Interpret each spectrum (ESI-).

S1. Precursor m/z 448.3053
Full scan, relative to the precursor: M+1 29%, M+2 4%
74.0231/41 (C2H4NO2-)
386.3043/2 (C25H40NO2- loss of CH2O3)
404.3144/2 (C25H42NO3- loss of CO2)
448.3052/100 (C26H42NO5- (precursor))
The ion is C26H42NO5-. Possibly formed in the source. Eluted at 310 s. Collision energy 30.

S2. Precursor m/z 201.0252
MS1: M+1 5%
114.0291/19 (C3H4N3O2- loss of C2HNO3)
115.0133/100 (C3H3N2O3- loss of C2H2N2O2)
Tentative composition C5H5N4O5-. Eluted at 312 s. Collision energy 30.
Ranked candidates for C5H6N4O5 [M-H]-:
- NC(=O)NC1=NC(=O)NC1(O)C(=O)O 11%
- 4-(carbamoylamino)-2,5-dioxoimidazolidine-4-carboxylic acid, NC(=O)NC1(C(=O)O)NC(=O)NC1=O 11%
- 4,5-dihydroxy-7,9-dihydro-3H-purine-2,6,8-trione, O=C1NC(=O)C2(O)NC(=O)NC2(O)N1 7%
- N-carbamoyl-4-hydroxy-2,5-dioxoimidazolidine-4-carboxamide, NC(=O)NC(=O)C1(O)NC(=O)NC1=O 6%
- (1,4,5-trihydroxy-6-oxopyrimidin-2-yl)urea, NC(=O)Nc1nc(O)c(O)c(=O)n1O 5%
- not listed 60%

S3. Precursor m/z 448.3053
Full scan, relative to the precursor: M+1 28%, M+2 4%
74.0231/40 (C2H4NO2-)
386.3043/2 (C25H40NO2- loss of CH2O3)
448.3051/100 (C26H42NO5- (precursor))
The ion is C26H42NO5-. Possibly formed in the source. Eluted at 313 s. Collision energy 30.

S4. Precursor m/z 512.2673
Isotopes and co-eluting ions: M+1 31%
56.9178/4
61.9866/7
74.0231/20 (C2H4NO2-)
96.9585/42 (HO4S-)
432.3104/54 (C26H42NO4- loss of SO3)
512.2668/100 (C26H42NO7S- (precursor))
The ion is C26H42NO7S-. Likely class: Steroids and steroid derivatives. Eluted at 316 s. Collision energy 30.

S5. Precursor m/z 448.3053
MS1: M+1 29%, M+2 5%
74.0231/46 (C2H4NO2-)
386.3048/2 (C25H40NO2- loss of CH2O3)
448.3052/100 (C26H42NO5- (precursor))
The ion is C26H42NO5-. Eluted at 316 s. Collision energy 30.

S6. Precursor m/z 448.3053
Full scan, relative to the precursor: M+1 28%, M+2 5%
74.0231/39 (C2H4NO2-)
386.3043/2 (C25H40NO2- loss of CH2O3)
448.3052/100 (C26H42NO5- (precursor))
The ion is C26H42NO5-. Eluted at 320 s. Collision energy 30.

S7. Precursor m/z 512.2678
56.9218/14
74.0231/27 (C2H4NO2- glycinate)
96.9584/15 (HO4S- hydrogen sulfate)
197.1593/14
432.3104/100 (C26H42NO4- loss of SO3)
C26H43NO7S, seen as [M-H]-; assigned to Sulfoglycolithocholic acid, CC(CCC(=O)NCC(=O)O)C1CCC2C3CCC4CC(OS(=O)(=O)O)CCC4(C)C3CCC12C. Eluted at 322 s. Collision energy 30.
Ranked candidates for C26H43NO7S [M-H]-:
- Sulfoglycolithocholic acid, CC(CCC(=O)NCC(=O)O)C1CCC2C3CCC4CC(OS(=O)(=O)O)CCC4(C)C3CCC12C 94%
- not listed 6%

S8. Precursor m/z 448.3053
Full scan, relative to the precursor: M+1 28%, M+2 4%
74.0231/37 (C2H4NO2-)
386.3055/2
448.3053/100 (C26H42NO5- (precursor))
The ion is C26H42NO5-. Eluted at 323 s. Collision energy 30.

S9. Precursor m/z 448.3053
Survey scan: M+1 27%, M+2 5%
74.0231/41 (C2H4NO2-)
386.3057/2
448.3052/100 (C26H42NO5- (precursor))
The ion is C26H42NO5-. Likely class: Steroids and steroid derivatives. Eluted at 326 s. Collision energy 30.

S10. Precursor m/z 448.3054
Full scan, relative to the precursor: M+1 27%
74.0231/40 (C2H4NO2-)
386.3056/2
448.3053/100 (C26H42NO5- (precursor))
The ion is C26H42NO5-. Eluted at 329 s. Collision energy 30.

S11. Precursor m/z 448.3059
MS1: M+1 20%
74.0231/38 (C2H4NO2-)
304.2185/2
448.3055/100 (C26H42NO5- (precursor))
The ion is C26H42NO5-. Eluted at 332 s. Collision energy 30.

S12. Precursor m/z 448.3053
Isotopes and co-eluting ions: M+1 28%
74.0231/45 (C2H4NO2-)
448.3053/100 (C26H42NO5- (precursor))
The ion is C26H42NO5-. Eluted at 335 s. Collision energy 30.

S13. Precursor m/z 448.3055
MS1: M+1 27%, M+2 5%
74.0232/42 (C2H4NO2-)
448.3055/100 (C26H42NO5- (precursor))
The ion is C26H42NO5-. Eluted at 338 s. Collision energy 30.

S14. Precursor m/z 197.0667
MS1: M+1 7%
72.0439/33 (C3H6NO-)
85.0393/8 (C3H5N2O-)
98.0343/18 (C3H4N3O- loss of C4H5NO2)
127.0496/100 (C5H7N2O2- loss of C2H2N2O)
140.0449/47 (C5H6N3O2- loss of C2H3NO)
154.0606/42 (C6H8N3O2- loss of HNCO)
160.8407/14
162.8375/41
197.0668/50 (C7H9N4O3- (precursor))
C7H10N4O3, [M-H]-: 5-Acetylamino-6-amino-3-methyluracil or an isomer (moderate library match). c1(N)[nH]c(=O)n(C)c(=O)c1NC(C)=O. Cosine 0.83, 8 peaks. Eluted at 340 s. Collision energy 30.

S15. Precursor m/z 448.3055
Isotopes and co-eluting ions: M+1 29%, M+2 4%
74.0232/39 (C2H4NO2-)
448.3055/100 (C26H42NO5- (precursor))
The ion is C26H42NO5-. Eluted at 342 s. Collision energy 30.

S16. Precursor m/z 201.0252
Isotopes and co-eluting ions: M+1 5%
97.0030/5 (C3HN2O2-)
114.0294/19 (C3H4N3O2- loss of C2HNO3)
115.0133/100 (C3H3N2O3- loss of C2H2N2O2)
Tentative composition C5H5N4O5-. Eluted at 343 s. Collision energy 30.
Ranked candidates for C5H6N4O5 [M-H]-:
- NC(=O)NC1=NC(=O)NC1(O)C(=O)O 8%
- 4-(carbamoylamino)-2,5-dioxoimidazolidine-4-carboxylic acid, NC(=O)NC1(C(=O)O)NC(=O)NC1=O 8%
- 4,5-dihydroxy-7,9-dihydro-3H-purine-2,6,8-trione, O=C1NC(=O)C2(O)NC(=O)NC2(O)N1 7%
- N-carbamoyl-4-hydroxy-2,5-dioxoimidazolidine-4-carboxamide, NC(=O)NC(=O)C1(O)NC(=O)NC1=O 6%
- (1,4,5-trihydroxy-6-oxopyrimidin-2-yl)urea, NC(=O)Nc1nc(O)c(O)c(=O)n1O 5%
- not listed 66%

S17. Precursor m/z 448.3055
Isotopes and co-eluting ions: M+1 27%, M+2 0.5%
74.0231/38 (C2H4NO2-)
448.3052/100 (C26H42NO5- (precursor))
The ion is C26H42NO5-. Eluted at 345 s. Collision energy 30.

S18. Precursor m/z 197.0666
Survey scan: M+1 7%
72.0439/32 (C3H6NO-)
98.0346/9 (C3H4N3O- loss of C4H5NO2)
127.0498/100 (C5H7N2O2- loss of C2H2N2O)
140.0448/49 (C5H6N3O2- loss of C2H3NO)
154.0604/36 (C6H8N3O2- loss of HNCO)
162.8375/20
197.0666/39 (C7H9N4O3- (precursor))
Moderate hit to 5-Acetylamino-6-amino-3-methyluracil, CC(=O)Nc1c(N)[nH]c(=O)n(C)c1=O; C7H10N4O3 as [M-H]-. The formula is firmer than the structure. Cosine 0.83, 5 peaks. Eluted at 346 s. Collision energy 30.

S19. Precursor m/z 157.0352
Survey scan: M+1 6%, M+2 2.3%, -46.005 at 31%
71.0236/8 (C2H3N2O- loss of C2H2N2O2)
89.0229/23
97.0027/100 (C3HN2O2- loss of CH4N2O)
114.0293/95 (C3H4N3O2- loss of HNCO)
157.0354/10 (C4H5N4O3- (precursor))
C4H6N4O3, seen as [M-H]-. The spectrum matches Allantoin, NC(=O)NC1NC(=O)NC1=O (MSI level 2). The spectrum does not separate it from allantonin (NC(=O)Nc1[nH]c(=O)[nH]c1O). Eluted at 347 s. Collision energy 30.

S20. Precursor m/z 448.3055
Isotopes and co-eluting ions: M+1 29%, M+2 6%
74.0232/44 (C2H4NO2-)
448.3053/100 (C26H42NO5- (precursor))
The ion is C26H42NO5-. Eluted at 348 s. Collision energy 30.

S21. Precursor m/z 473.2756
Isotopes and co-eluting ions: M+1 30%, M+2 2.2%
115.0863/14 (C5H11N2O-)
130.0860/14 (C6H12NO2-)
183.1485/5 (C10H19N2O-)
200.1062/7 (C13H14NO-)
227.1388/100 (C11H19N2O3-)
245.1281/21 (C14H17N2O2-)
304.2206/5 (C14H30N3O4-)
313.1904/6
473.2747/96 (C25H37N4O5- (precursor))
The ion is C25H37N4O5-. Eluted at 352 s. Collision energy 30.

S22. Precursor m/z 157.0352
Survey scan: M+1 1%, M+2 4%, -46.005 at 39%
71.0236/7 (C2H3N2O- loss of C2H2N2O2)
89.0227/96
97.0026/81 (C3HN2O2- loss of CH4N2O)
114.0293/100 (C3H4N3O2- loss of HNCO)
152.0337/6
157.0355/6 (C4H5N4O3- (precursor))
The ion is C4H5N4O3-. Eluted at 353 s. Collision energy 30.

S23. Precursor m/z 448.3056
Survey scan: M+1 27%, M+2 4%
74.0231/39 (C2H4NO2-)
406.2961/2
448.3056/100 (C26H42NO5- (precursor))
The ion is C26H42NO5-. Eluted at 354 s. Collision energy 30.

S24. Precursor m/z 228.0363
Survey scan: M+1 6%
71.0232/4
97.0027/45 (C3HN2O2-)
99.0184/14 (C3H3N2O2-)
114.0294/27 (C3H4N3O2-)
140.0085/50 (C4H2N3O3- loss of C2H4N2O2)
142.0242/100 (C4H4N3O3- loss of C2H2N2O2)
185.0303/29 (C5H5N4O4- loss of HNCO)
Tentative composition C6H6N5O5-. Eluted at 356 s. Collision energy 30.

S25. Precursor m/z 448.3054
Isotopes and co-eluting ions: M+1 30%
74.0232/37 (C2H4NO2-)
201.8064/2
448.3054/100 (C26H42NO5- (precursor))
The ion is C26H42NO5-. Eluted at 358 s. Collision energy 30.

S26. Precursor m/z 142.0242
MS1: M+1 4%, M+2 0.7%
55.9150/11
71.0235/55 (C2H3N2O- loss of C2HNO2)
96.8844/11
97.0027/100 (C3HN2O2- loss of CH3NO)
99.0186/27 (C3H3N2O2- loss of HNCO)
114.0293/28 (C3H4N3O2- loss of CO)
Tentative composition C4H4N3O3-. Eluted at 360 s. Collision energy 30.

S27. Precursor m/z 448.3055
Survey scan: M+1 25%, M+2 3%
74.0231/40 (C2H4NO2-)
323.1456/2
386.3067/2
448.3051/100 (C26H42NO5- (precursor))
The ion is C26H42NO5-. Likely class: Steroids and steroid derivatives. Eluted at 361 s. Collision energy 30.

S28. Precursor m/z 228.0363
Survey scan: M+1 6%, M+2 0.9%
71.0234/6 (C2H3N2O-)
97.0027/46 (C3HN2O2-)
99.0184/16 (C3H3N2O2-)
114.0293/23 (C3H4N3O2-)
140.0086/51 (C4H2N3O3- loss of C2H4N2O2)
142.0242/100 (C4H4N3O3- loss of C2H2N2O2)
185.0303/37 (C5H5N4O4- loss of HNCO)
Tentative composition C6H6N5O5-. Eluted at 363 s. Collision energy 30.

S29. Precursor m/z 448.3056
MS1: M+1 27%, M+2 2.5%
72.8984/2
74.0232/37 (C2H4NO2-)
165.8553/2
334.7202/2
418.8871/2
448.3055/100 (C26H42NO5- (precursor))
The ion is C26H42NO5-. Eluted at 365 s. Collision energy 30.

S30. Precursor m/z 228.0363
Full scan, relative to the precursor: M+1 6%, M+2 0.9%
97.0027/45 (C3HN2O2-)
99.0183/15 (C3H3N2O2-)
114.0293/22 (C3H4N3O2-)
140.0086/50 (C4H2N3O3- loss of C2H4N2O2)
142.0242/100 (C4H4N3O3- loss of C2H2N2O2)
185.0302/36 (C5H5N4O4- loss of HNCO)
Tentative composition C6H6N5O5-. Eluted at 366 s. Collision energy 30.

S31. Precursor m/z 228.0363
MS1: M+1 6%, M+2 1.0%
97.0027/50 (C3HN2O2-)
99.0184/15 (C3H3N2O2-)
114.0292/26 (C3H4N3O2-)
140.0085/56 (C4H2N3O3- loss of C2H4N2O2)
142.0242/100 (C4H4N3O3- loss of C2H2N2O2)
185.0302/40 (C5H5N4O4- loss of HNCO)
Tentative composition C6H6N5O5-. Eluted at 370 s. Collision energy 30.

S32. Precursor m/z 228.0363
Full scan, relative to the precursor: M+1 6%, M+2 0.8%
97.0027/45 (C3HN2O2-)
99.0184/16 (C3H3N2O2-)
114.0293/23 (C3H4N3O2-)
140.0085/50 (C4H2N3O3- loss of C2H4N2O2)
142.0242/100 (C4H4N3O3- loss of C2H2N2O2)
184.1158/12
185.0302/41 (C5H5N4O4- loss of HNCO)
Tentative composition C6H6N5O5-. Eluted at 373 s. Collision energy 30.

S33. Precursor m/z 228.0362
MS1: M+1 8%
71.0238/5 (C2H3N2O-)
97.0028/47 (C3HN2O2-)
99.0185/7 (C3H3N2O2-)
114.0296/23 (C3H4N3O2-)
140.0084/46 (C4H2N3O3- loss of C2H4N2O2)
142.0242/100 (C4H4N3O3- loss of C2H2N2O2)
185.0299/28 (C5H5N4O4- loss of HNCO)
199.7703/5
Tentative composition C6H6N5O5-. Eluted at 380 s. Collision energy 30.

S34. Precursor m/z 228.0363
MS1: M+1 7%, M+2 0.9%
97.0027/36 (C3HN2O2-)
99.0182/15 (C3H3N2O2-)
114.0292/23 (C3H4N3O2-)
140.0084/53 (C4H2N3O3- loss of C2H4N2O2)
142.0243/100 (C4H4N3O3- loss of C2H2N2O2)
185.0303/35 (C5H5N4O4- loss of HNCO)
200.9263/5
Tentative composition C6H6N5O5-. Eluted at 383 s. Collision energy 30.

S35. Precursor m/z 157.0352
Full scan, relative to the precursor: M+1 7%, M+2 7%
71.0235/10 (C2H3N2O- loss of C2H2N2O2)
74.1016/8
77.9700/9
89.0230/13
97.0026/100 (C3HN2O2- loss of CH4N2O)
99.9246/8
114.0293/80 (C3H4N3O2- loss of HNCO)
Putatively Allantoin (C4H6N4O3, [M-H]-): NC(=O)NC1NC(=O)NC1=O The isomer allantonin (NC(=O)Nc1[nH]c(=O)[nH]c1O) fits about as well. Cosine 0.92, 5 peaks. Eluted at 384 s. Collision energy 30.

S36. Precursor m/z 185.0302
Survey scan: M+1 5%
69.0078/4 (C2HN2O-)
71.0235/10 (C2H3N2O-)
97.0027/100 (C3HN2O2- loss of C2H4N2O2)
99.0185/20 (C3H3N2O2- loss of C2H2N2O2)
114.0293/46 (C3H4N3O2- loss of C2HNO2)
140.0086/25 (C4H2N3O3- loss of CH3NO)
142.0243/72 (C4H4N3O3- loss of HNCO)
Tentative composition C5H5N4O4-. Eluted at 385 s. Collision energy 30.

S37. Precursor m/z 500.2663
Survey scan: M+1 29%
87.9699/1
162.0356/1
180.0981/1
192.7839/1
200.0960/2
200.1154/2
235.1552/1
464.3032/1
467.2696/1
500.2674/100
No confident match or formula. Eluted at 386 s. Collision energy 30.

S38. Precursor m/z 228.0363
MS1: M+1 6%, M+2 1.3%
97.0028/43 (C3HN2O2-)
99.0182/13 (C3H3N2O2-)
114.0293/24 (C3H4N3O2-)
140.0085/54 (C4H2N3O3- loss of C2H4N2O2)
142.0242/100 (C4H4N3O3- loss of C2H2N2O2)
185.0300/34 (C5H5N4O4- loss of HNCO)
Tentative composition C6H6N5O5-. Eluted at 387 s. Collision energy 30.

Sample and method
Organism: Homo sapiens
Acquired on: Thermo Q Exactive Plus Orbitrap
Study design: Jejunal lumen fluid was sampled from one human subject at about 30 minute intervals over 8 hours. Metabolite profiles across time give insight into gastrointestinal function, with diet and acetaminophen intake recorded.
Time: time point 20
Method: HILIC, negative mode
Material: jejunum lumen supernatant
Run details: factor: Time point 20
Title: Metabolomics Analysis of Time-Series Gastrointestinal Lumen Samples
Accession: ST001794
